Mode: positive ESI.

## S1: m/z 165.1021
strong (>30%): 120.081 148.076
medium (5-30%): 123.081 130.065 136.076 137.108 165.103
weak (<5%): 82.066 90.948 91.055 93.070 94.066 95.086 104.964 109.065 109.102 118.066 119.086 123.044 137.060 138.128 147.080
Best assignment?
Ion C9H13N2O+, likely [M+H]+ of C9H12N2O; structure open. Estimated probability 0.84.
Fragment ions: 165.103 C9H13N2O+ precursor; 148.076 C9H10NO+; 137.108 C8H13N2+; 136.076 C8H10NO+; 130.065 C9H8N+; 123.081 C8H11O+; 120.081 C8H10N+

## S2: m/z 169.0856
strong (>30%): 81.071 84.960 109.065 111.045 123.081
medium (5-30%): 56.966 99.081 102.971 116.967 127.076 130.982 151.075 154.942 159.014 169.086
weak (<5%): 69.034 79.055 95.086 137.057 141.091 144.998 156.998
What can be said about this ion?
Ion C9H13O3+, likely [M+H]+ of C9H12O3; structure open. Estimated probability 0.90.
Candidates for C9H12O3 [M+H]+, with the chance of each: 3-methyl-2-(3-oxobutyl)-2H-furan-5-one, CC(=O)CCC1OC(=O)C=C1C: 18%; 3,5-dimethyl-5-(2-oxopropyl)furan-2-one, CC(=O)CC1(C)C=C(C)C(=O)O1: 14%; CC(=O)CCC1=C(C)COC1=O (in silico): 7%; CC(=O)CC1OC(=O)C(C)=C1C (in silico): 3%; other: 58%
Fragment ions: 169.086 C9H13O3+ precursor; 151.075 C9H11O2+; 127.076 C7H11O2+; 123.081 C8H11O+; 111.045 C6H7O2+; 109.065 C7H9O+; 99.081 C6H11O+; 95.086 C7H11+; 81.071 C6H9+; 79.055 C6H7+; 69.034 C4H5O+

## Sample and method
Acquired on: Q Exactive
Preparation in this study: Commercial chemical standards in 96-well plate, positive-mode ESI, Q Exactive Orbitrap LC-MS/MS.
Study design: Chemical standards were run individually in a 96-well plate to build reference MS/MS spectra for a GNPS library (MSMS-Chooser workflow). Each well holds one commercial compound; there is no biological comparison.
Sample metadata: method: positive ESI, Q Exactive Orbitrap; material: TRYPTAMINE; run type: standard
Study: MSMS-Chooser - GNPS00005
